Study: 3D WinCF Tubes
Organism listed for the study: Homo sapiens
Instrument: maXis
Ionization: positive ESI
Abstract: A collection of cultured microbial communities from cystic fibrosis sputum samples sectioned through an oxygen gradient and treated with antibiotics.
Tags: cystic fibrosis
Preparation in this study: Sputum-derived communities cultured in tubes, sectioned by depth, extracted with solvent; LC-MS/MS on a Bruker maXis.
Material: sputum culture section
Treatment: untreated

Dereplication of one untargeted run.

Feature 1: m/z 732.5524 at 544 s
81.0665 6
83.9229 5
87.0419 6
131.0318 5
146.9507 5
155.0084 5
177.1754 6
184.0720 65
185.0793 6 C9H13O4+
198.0467 5
203.1286 5 C10H19O4+
203.1853 5
219.1754 5 C15H23O+
239.2400 8
253.2980 4
261.2599 4
266.2674 5
279.2657 8 C19H35O+
282.2808 7
283.2856 5
313.2802 7
321.2720 5
323.1155 5
323.3163 8
353.3015 8 C22H41O3+
385.1464 5
433.2697 5 C22H42O6P+
453.1351 5
533.4757 5
546.5583 5 C37H72NO+
565.3680 5
591.5319 100 C38H71O4+
592.5336 45
593.5348 12
594.5547 5
670.5060 5
Best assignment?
Ion formula C40H79NO8P+; adduct and structure open. Confidence 0.99.

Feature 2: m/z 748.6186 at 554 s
65.0935 8
94.0783 6
95.0875 7
109.0956 8
128.1422 8 C8H18N+
138.0505 7
149.0259 6
149.1330 8 C11H17+
184.0715 100
185.0818 9 C9H13O4+
186.0832 8
227.0831 6
237.2265 8
241.1342 7
266.2450 7 C17H32NO+
294.1555 10
308.2875 9
313.2723 7 C19H37O3+
318.3040 7
322.2709 7 C20H36NO2+
339.2962 7
342.3156 7 C24H40N+
385.2288 8
386.2245 7
444.7956 7
446.1760 7
452.2644 8
570.5042 8
577.5181 27
578.5232 7
605.5526 19 C39H73O4+
606.4955 13
606.5425 11
608.3721 7
745.5464 6
748.6166 13 C42H87NO7P+ precursor
What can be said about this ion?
[M+H]+ of PC O-34:0, C42H86NO7P (rule-based lipid annotation). Sum composition; the individual chains are not resolved.

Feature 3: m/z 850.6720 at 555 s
49.0709 16
121.0991 17
151.1424 19
184.0727 100
184.9002 18
185.0755 24
189.0975 18
284.0094 25
285.2503 20
366.1536 17
367.1319 16
398.3760 16 C28H48N+
408.8470 24
422.8772 20
426.9710 17
443.2503 17
490.4535 19
510.3887 19 C26H57NO6P+
539.1395 22
577.5174 20 C37H69O4+
577.5777 22
578.5112 25 C36H68NO4+
590.5203 17 C34H73NO4P+
592.5636 16 C38H74NO3+
601.4982 17
632.6361 16
661.6143 52 C43H81O4+
662.6140 33 C39H85NO4P+
666.4728 17
711.6472 17
725.5076 18
792.5791 16
794.6080 19 C46H85NO7P+ (loss of C4H8)
847.5636 17
848.6636 17
850.6786 60
Best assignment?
[M+H]+ of PC O-42:5, C50H92NO7P (rule-based lipid annotation). Sum composition; the individual chains are not resolved.

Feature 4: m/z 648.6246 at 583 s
83.0819 8
106.0503 6 C3H8NO3+
111.0814 6 C7H11O+
127.1069 6
131.0867 7
154.1090 6
175.1467 5 C13H19+
189.1848 5 C11H25O2+
195.1843 6
247.1008 7
247.2414 6 C18H31+
250.2482 8
252.2670 17 C17H34N+
264.2664 100 C18H34N+
265.1110 6
265.2689 16
269.2344 5
280.2560 6
281.2620 7
282.1595 6
282.2787 24 C18H36NO+
340.2920 6
447.3737 7
517.2693 6
601.5026 6
604.5928 5
610.4236 6
613.7040 6
629.4297 8
630.6189 11 C42H80NO2+ (loss of H2O)
631.6111 11
632.3707 5
645.5330 5
645.6119 6
646.4595 6
646.4965 6
Best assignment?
Cer 18:1;O2/24:1, C42H81NO3, [M+H]+; ceramide by its class-specific fragments.

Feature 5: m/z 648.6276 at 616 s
93.0727 6
123.0537 4
123.9751 4
137.1346 5
183.2089 5 C13H27+
184.0763 7
184.1653 4
186.0939 6
209.0705 4
247.2318 4
250.2448 4
251.1828 4
252.2663 16 C17H34N+
256.2396 5
260.1847 4
264.2660 100 C18H34N+
265.2698 21
266.2675 4
267.2741 6
272.2664 4
282.2770 15 C18H36NO+
283.2749 4
284.2906 5
312.1378 4
314.2734 4
335.2210 5
355.2795 4
463.1645 6
466.4174 5
490.3558 5
604.5806 4
616.5969 6 C41H78NO2+ (loss of CH4O)
630.6154 7 C42H80NO2+ (loss of H2O)
631.6144 4
645.7045 5
646.4644 7
Annotation?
Level 3: Cer 18:1;O2/24:1 | C42H81NO3 | [M+H]+. Double-bond positions are not determined.

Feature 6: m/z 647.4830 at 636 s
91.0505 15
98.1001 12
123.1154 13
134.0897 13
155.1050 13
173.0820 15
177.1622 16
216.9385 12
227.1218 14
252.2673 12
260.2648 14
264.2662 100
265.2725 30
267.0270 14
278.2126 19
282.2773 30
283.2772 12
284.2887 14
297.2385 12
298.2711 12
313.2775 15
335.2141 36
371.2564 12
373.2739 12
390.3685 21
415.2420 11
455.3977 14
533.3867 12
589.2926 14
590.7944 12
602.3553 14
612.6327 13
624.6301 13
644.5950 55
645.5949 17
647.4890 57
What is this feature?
Unassigned.

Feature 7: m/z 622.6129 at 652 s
96.0905 7
111.1171 6 C8H15+
113.0935 8
123.1135 7
127.1160 6
131.0322 9
132.0719 6
133.0859 7
171.9388 8
175.1258 6
200.9533 8
219.7767 6
221.1670 7
227.1959 7
236.2314 7
252.2703 6
253.2719 8
259.2689 8
264.2672 100 C18H34N+
265.2715 32
282.2785 35 C18H36NO+
283.2868 7
284.0999 7
287.1505 7
299.2958 7 C19H39O2+
307.2512 7
313.2000 6
323.3357 7
330.1415 7
375.3016 7
518.4234 6
561.5095 6
586.6014 12
602.4787 7
604.5967 7 C40H78NO2+ (loss of H2O)
620.5889 8
What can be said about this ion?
[M+H]+ of Cer 18:1;O2/22:0, C40H79NO3 (rule-based lipid annotation).
